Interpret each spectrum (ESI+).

{"Title": "F1", "PrecursorMz": 482.3600, "ChargeState": "1+", "peak_mz": [104.107, 482.363, 184.073, 86.096, 125.000, 60.081], "int": [100, 15, 14, 12, 6, 3], "ion": ["C5H14NO+", "C24H53NO6P+ precursor", "C5H15NO4P+", "C5H12N+", "C2H6O4P+", "C3H10N+"]}
Annotation: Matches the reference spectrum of LPC O-16:0: C24H52NO6P, ion [M+H]+. Class: ether lysophosphatidylcholine. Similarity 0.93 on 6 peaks. Retention time: 266 s.

{"Title": "F2", "PrecursorMz": 365.2324, "ChargeState": "1+", "peak_mz": [191.143, 93.070, 347.259, 79.054, 81.070, 123.044, 107.086, 95.086, 125.096, 57.070, 121.101, 107.049, 169.050, 67.055], "int": [100, 44, 44, 37, 31, 24, 24, 22, 22, 21, 20, 20, 19, 16], "ion": ["C13H19O+", "C7H9+", "", "C6H7+", "C6H9+", "C7H7O2+", "C8H11+", "C7H11+", "C8H13O+", "C4H9+", "C9H13+", "C7H7O+", "C8H9O4+", "C5H7+"]}
Annotation: Composition C21H33O5+; not identified further. Retention time: 263 s.

{"Title": "F3", "PrecursorMz": 308.2788, "ChargeState": "1+", "peak_mz": [89.060, 151.097, 71.086, 85.101, 230.947, 133.086, 57.070, 291.254, 81.070, 105.033, 80.948, 95.086, 115.039, 109.101], "int": [100, 67, 32, 27, 24, 23, 23, 22, 14, 14, 11, 10, 9, 9], "ion": ["", "C6H15O4+", "C5H11+", "C6H13+", "", "", "C4H9+", "C16H35O4+", "C6H9+", "", "", "C7H11+", "", "C8H13+"]}
Annotation: Likely formula C16H34O4 ([M+NH4]+, ion C16H38NO4+). Class: Organooxygen compounds. Retention time: 264 s.
Possible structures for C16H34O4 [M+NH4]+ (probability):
- 2-[2-(2-decoxyethoxy)ethoxy]ethanol, CCCCCCCCCCOCCOCCOCCO 32%
- 2-[2-[2-(7-methylnonoxy)ethoxy]ethoxy]ethanol, CCC(C)CCCCCCOCCOCCOCCO 6%
- 2-[2-[2-(8-methylnonoxy)ethoxy]ethoxy]ethanol, CC(C)CCCCCCCOCCOCCOCCO 5%
- 2-[2-[2-(3-methylnonoxy)ethoxy]ethoxy]ethanol, CCCCCCC(C)CCOCCOCCOCCO 4%
- 2-[2-[2-(2-methylnonoxy)ethoxy]ethoxy]ethanol, CCCCCCCC(C)COCCOCCOCCO 3%
- something else 50%

{"Title": "F4", "PrecursorMz": 368.2792, "ChargeState": "1+", "peak_mz": [368.278, 95.086, 81.070, 349.274, 109.101, 67.055, 114.055, 151.112, 69.070, 93.070, 133.102, 121.101, 119.085, 350.278], "int": [100, 96, 81, 61, 55, 53, 48, 40, 39, 39, 38, 37, 35, 35], "ion": ["C21H38NO4+ precursor", "C7H11+", "C6H9+", "", "C8H13+", "C5H7+", "C5H8NO2+", "C10H15O+", "C5H9+", "C7H9+", "C10H13+", "C9H13+", "C9H11+", ""]}
Annotation: Composition C21H38NO4+; not identified further. Retention time: 266 s.

{"Title": "F5", "PrecursorMz": 365.2684, "ChargeState": "1+", "peak_mz": [365.269, 347.258, 348.262, 81.070, 93.070, 57.070, 79.054, 95.086, 107.086, 137.060, 67.055, 135.117, 319.265, 305.246], "int": [100, 13, 2, 1, 1, 1, 1, 1, 1, 1, 1, 1, 1, 1], "ion": ["C22H37O4+ precursor", "C22H35O3+", "", "C6H9+", "C7H9+", "C4H9+", "C6H7+", "C7H11+", "C8H11+", "C8H9O2+", "C5H7+", "C10H15+", "C21H35O2+", "C20H33O2+"]}
Annotation: Composition C22H37O4+; not identified further. Retention time: 267 s.

{"Title": "F6", "PrecursorMz": 283.2261, "ChargeState": "1+", "peak_mz": [95.086, 81.070, 109.101, 155.107, 265.216, 67.055, 123.117, 69.070, 169.122, 121.101, 111.080, 135.117, 93.070, 83.086], "int": [100, 84, 74, 68, 63, 52, 33, 32, 29, 24, 24, 22, 22, 20], "ion": ["C7H11+", "C6H9+", "C8H13+", "C9H15O2+", "C17H29O2+", "C5H7+", "C9H15+", "C5H9+", "C10H17O2+", "C9H13+", "C7H11O+", "C10H15+", "C7H9+", "C6H11+"]}
Annotation: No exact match. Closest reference: FA 16:1 ([M+H-H2O]+ 237.2213), shifted by +46.0055 (+CH2O2). Ion formula C17H31O3+. Treat the relationship as a lead only. Retention time: 267 s.

{"Title": "F7", "PrecursorMz": 263.2003, "ChargeState": "1+", "peak_mz": [147.117, 95.086, 133.101, 93.070, 81.070, 105.070, 263.202, 189.164, 67.055, 109.101, 119.085, 135.117, 121.101, 57.070], "int": [100, 87, 82, 79, 78, 66, 60, 55, 51, 49, 48, 46, 43, 43], "ion": ["C11H15+", "C7H11+", "C10H13+", "C7H9+", "C6H9+", "C8H9+", "C17H27O2+ precursor", "C14H21+", "C5H7+", "C8H13+", "C9H11+", "C10H15+", "C9H13+", "C4H9+"]}
Annotation: Composition C17H27O2+; not identified further. Class: Prenol lipids. Retention time: 263 s.

{"Title": "F8", "PrecursorMz": 321.2422, "ChargeState": "1+", "peak_mz": [151.112, 321.242, 179.143, 123.081, 303.231, 152.115, 265.180, 95.086, 81.070, 165.128, 109.065, 121.101], "int": [100, 88, 16, 8, 5, 5, 5, 4, 4, 3, 3, 3], "ion": ["C10H15O+", "C20H33O3+ precursor", "C12H19O+", "C8H11O+", "C20H31O2+", "", "C16H25O3+", "C7H11+", "", "", "", ""]}
Annotation: Composition C20H33O3+; not identified further. Retention time: 264 s.

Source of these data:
Source given for the study: environmental samples
Acquired on: Q Exactive
Preparation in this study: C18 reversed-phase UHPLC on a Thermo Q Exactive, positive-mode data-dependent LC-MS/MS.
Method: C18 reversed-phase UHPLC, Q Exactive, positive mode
Data set: EMP 500 Metabolomics
Keywords: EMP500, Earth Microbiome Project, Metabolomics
